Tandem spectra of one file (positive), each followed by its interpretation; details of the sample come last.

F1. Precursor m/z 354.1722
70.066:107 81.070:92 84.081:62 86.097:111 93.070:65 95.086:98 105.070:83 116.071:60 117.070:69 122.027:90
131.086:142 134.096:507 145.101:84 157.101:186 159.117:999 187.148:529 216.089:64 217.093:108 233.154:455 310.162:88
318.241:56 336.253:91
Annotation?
Ion C18H28NO4S+, likely [M+H]+ of C18H27NO4S; structure open. tR 8.8 min.
Peak assignments: 70.066 C4H8N+ | 81.070 C6H9+ | 84.081 C5H10N+ | 86.097 C5H12N+ | 93.070 C7H9+ | 95.086 C7H11+ | 105.070 C8H9+ | 116.071 C5H10NO2+ | 117.070 C9H9+ | 122.027 C3H8NO2S+ | 131.086 C10H11+ | 134.096 C9H12N+ | 145.101 C11H13+ | 157.101 C12H13+ | 159.117 C12H15+ | 187.148 C14H19+ | 217.093 C13H15NS+• | 233.154 C15H21O2+

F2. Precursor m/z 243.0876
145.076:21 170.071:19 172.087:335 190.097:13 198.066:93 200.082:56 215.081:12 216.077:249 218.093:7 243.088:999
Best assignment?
C12H10N4O2, seen as [M+H]+. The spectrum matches lumichrome, Cc1cc2nc3[nH]c(=O)[nH]c(=O)c3nc2cc1C (MSI level 2). Stereochemistry is not determined. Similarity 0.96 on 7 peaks. tR 9.1 min.
Peak assignments: 145.076 C9H9N2+ | 170.071 C10H8N3+ | 172.087 C10H10N3+ | 198.066 C11H8N3O+ | 200.082 C11H10N3O+ | 216.077 C11H10N3O2+ | 243.088 C12H11N4O2+ (precursor)

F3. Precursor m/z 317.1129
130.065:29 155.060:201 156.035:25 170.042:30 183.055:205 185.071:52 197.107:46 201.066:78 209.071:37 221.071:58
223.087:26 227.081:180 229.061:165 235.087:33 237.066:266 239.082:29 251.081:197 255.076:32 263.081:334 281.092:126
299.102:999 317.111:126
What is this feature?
Ion C16H17N2O5+, likely [M+H]+ of C16H16N2O5; structure open. tR 8.9 min.
Peak assignments: 155.060 C10H7N2+ | 183.055 C11H7N2O+ | 185.071 C11H9N2O+ | 197.107 C13H13N2+ | 201.066 C11H9N2O2+ | 221.071 C14H9N2O+ | 227.081 C13H11N2O2+ | 229.061 C12H9N2O3+ | 237.066 C14H9N2O2+ | 251.081 C15H11N2O2+ | 263.081 C16H11N2O2+ | 281.092 C16H13N2O3+ | 299.102 C16H15N2O4+ | 317.111 C16H17N2O5+ (precursor)

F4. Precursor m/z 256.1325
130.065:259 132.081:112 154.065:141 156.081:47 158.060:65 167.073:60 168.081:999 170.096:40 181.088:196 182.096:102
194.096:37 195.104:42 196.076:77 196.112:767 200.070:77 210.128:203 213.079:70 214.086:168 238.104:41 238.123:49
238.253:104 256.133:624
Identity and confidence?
Ion formula C16H18NO2+; adduct and structure open. tR 8.8 min.
Peak assignments: 130.065 C9H8N+ | 132.081 C9H10N+ | 154.065 C11H8N+ | 156.081 C11H10N+ | 158.060 C10H8NO+ | 168.081 C12H10N+ | 170.096 C12H12N+ | 181.088 C13H11N+• | 182.096 C13H12N+ | 196.076 C13H10NO+ | 196.112 C14H14N+ | 200.070 C12H10NO2+ | 210.128 C15H16N+ | 214.086 C13H12NO2+ | 238.123 C16H16NO+ | 256.133 C16H18NO2+ (precursor)

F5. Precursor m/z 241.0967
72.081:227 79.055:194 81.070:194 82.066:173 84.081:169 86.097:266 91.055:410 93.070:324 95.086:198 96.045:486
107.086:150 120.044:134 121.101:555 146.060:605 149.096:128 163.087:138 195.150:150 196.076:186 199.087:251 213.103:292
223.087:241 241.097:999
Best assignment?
C14H13N2O2+ fits the precursor and fragments; [M+H]+ of C14H12N2O2. Structure not assigned. tR 8.9 min.
Peak assignments: 79.055 C6H7+ | 81.070 C6H9+ | 82.066 C5H8N+ | 91.055 C7H7+ | 93.070 C7H9+ | 96.045 C5H6NO+ | 120.044 C7H6NO+ | 146.060 C9H8NO+ | 196.076 C13H10NO+ | 199.087 C12H11N2O+ | 213.103 C13H13N2O+ | 223.087 C14H11N2O+ | 241.097 C14H13N2O2+ (precursor)

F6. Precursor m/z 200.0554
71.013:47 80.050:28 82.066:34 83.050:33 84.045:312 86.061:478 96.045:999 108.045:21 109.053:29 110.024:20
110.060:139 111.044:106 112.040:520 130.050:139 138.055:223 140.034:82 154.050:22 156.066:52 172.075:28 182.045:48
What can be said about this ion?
Ion formula C8H10NO5+; adduct and structure open. tR 9.1 min.
Peak assignments: 71.013 C3H3O2+ | 84.045 C4H6NO+ | 86.061 C4H8NO+ | 96.045 C5H6NO+ | 110.060 C6H8NO+ | 111.044 C6H7O2+ | 112.040 C5H6NO2+ | 130.050 C5H8NO3+ | 138.055 C7H8NO2+ | 140.034 C6H6NO3+ | 156.066 C7H10NO3+ | 182.045 C8H8NO4+

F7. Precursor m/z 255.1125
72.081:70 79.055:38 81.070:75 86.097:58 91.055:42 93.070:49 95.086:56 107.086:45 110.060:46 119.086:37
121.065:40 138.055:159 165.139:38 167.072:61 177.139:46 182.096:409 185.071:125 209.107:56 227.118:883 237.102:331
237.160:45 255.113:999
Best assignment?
Ion C15H15N2O2+, likely [M+H]+ of C15H14N2O2; structure open. tR 8.9 min.
Possible structures for C15H14N2O2 [M+H]+ (probability): 26% 1-propan-2-yl-9H-pyrido[3,4-b]indole-3-carboxylic acid, CC(C)c1nc(C(=O)O)cc2c1[nH]c1ccccc12 | 4% 1-propyl-9H-pyrido[3,4-b]indole-3-carboxylic acid, CCCc1nc(C(=O)O)cc2c1[nH]c1ccccc12 | 70% none of these
Peak assignments: 79.055 C6H7+ | 81.070 C6H9+ | 91.055 C7H7+ | 93.070 C7H9+ | 95.086 C7H11+ | 107.086 C8H11+ | 110.060 C6H8NO+ | 119.086 C9H11+ | 121.065 C8H9O+ | 138.055 C7H8NO2+ | 182.096 C13H12N+ | 185.071 C11H9N2O+ | 209.107 C14H13N2+ | 227.118 C14H15N2O+ | 237.102 C15H13N2O+ | 255.113 C15H15N2O2+ (precursor)

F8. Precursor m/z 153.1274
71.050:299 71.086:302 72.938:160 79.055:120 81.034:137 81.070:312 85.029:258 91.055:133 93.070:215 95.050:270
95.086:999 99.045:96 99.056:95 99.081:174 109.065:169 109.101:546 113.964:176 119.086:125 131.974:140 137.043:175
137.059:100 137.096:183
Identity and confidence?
Ion formula C10H17O+; adduct and structure open. tR 9.1 min.
Peak assignments: 71.050 C4H7O+ | 71.086 C5H11+ | 79.055 C6H7+ | 81.034 C5H5O+ | 81.070 C6H9+ | 91.055 C7H7+ | 93.070 C7H9+ | 95.050 C6H7O+ | 95.086 C7H11+ | 99.081 C6H11O+ | 109.065 C7H9O+ | 109.101 C8H13+ | 119.086 C9H11+ | 137.096 C9H13O+

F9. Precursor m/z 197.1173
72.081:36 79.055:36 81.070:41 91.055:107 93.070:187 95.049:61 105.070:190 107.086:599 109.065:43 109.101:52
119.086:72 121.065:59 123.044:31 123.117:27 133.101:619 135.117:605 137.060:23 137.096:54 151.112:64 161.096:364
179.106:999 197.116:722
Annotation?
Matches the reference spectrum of Loliolide. Formula C11H16O3, ion [M+H]+, structure CC1(C)CC(O)CC2(C)OC(=O)C=C12. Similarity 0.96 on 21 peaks. tR 9.1 min.
Peak assignments: 79.055 C6H7+ | 81.070 C6H9+ | 91.055 C7H7+ | 93.070 C7H9+ | 95.049 C6H7O+ | 105.070 C8H9+ | 107.086 C8H11+ | 109.065 C7H9O+ | 109.101 C8H13+ | 119.086 C9H11+ | 121.065 C8H9O+ | 123.044 C7H7O2+ | 123.117 C9H15+ | 133.101 C10H13+ | 135.117 C10H15+ | 137.060 C8H9O2+ | 137.096 C9H13O+ | 151.112 C10H15O+ | 161.096 C11H13O+ | 179.106 C11H15O2+ | 197.116 C11H17O3+ (precursor)

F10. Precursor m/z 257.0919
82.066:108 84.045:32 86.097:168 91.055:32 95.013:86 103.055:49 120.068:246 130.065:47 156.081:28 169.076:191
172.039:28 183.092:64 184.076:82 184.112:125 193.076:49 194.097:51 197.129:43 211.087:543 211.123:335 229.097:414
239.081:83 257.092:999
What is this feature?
Ion formula C14H13N2O3+; adduct and structure open. tR 8.6 min.
Peak assignments: 82.066 C5H8N+ | 84.045 C4H6NO+ | 91.055 C7H7+ | 95.013 C5H3O2+ | 103.055 C8H7+ | 120.068 C7H8N2+• | 130.065 C9H8N+ | 156.081 C11H10N+ | 169.076 C11H9N2+ | 172.039 C10H6NO2+ | 183.092 C12H11N2+ | 184.076 C12H10NO+ | 193.076 C13H9N2+ | 211.087 C13H11N2O+ | 229.097 C13H13N2O2+ | 239.081 C14H11N2O2+ | 257.092 C14H13N2O3+ (precursor)

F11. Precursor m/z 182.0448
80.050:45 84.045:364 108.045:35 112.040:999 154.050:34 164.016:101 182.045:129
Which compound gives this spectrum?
Ion formula C8H8NO4+; adduct and structure open. tR 9.0 min.
Peak assignments: 80.050 C5H6N+ | 84.045 C4H6NO+ | 112.040 C5H6NO2+ | 182.045 C8H8NO4+ (precursor)

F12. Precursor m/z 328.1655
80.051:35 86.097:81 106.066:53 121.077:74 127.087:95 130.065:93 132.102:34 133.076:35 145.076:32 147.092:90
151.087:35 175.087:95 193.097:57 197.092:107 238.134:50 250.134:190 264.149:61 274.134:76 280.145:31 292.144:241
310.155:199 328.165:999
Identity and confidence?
Ion C18H22N3O3+, likely [M+H]+ of C18H21N3O3; structure open. tR 9.0 min.
Peak assignments: 86.097 C5H12N+ | 106.066 C7H8N+ | 121.077 C7H9N2+ | 127.087 C6H11N2O+ | 130.065 C9H8N+ | 132.102 C6H14NO2+ | 133.076 C8H9N2+ | 145.076 C9H9N2+ | 147.092 C9H11N2+ | 151.087 C8H11N2O+ | 175.087 C10H11N2O+ | 193.097 C10H13N2O2+ | 197.092 C9H13N2O3+ | 238.134 C15H16N3+ | 250.134 C16H16N3+ | 264.149 C17H18N3+ | 274.134 C18H16N3+ | 280.145 C17H18N3O+ | 292.144 C18H18N3O+ | 310.155 C18H20N3O2+ | 328.165 C18H22N3O3+ (precursor)

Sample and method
MS platform: Q Exactive
Extract: methanol
Run type: medium control
Medium: MYM
Study: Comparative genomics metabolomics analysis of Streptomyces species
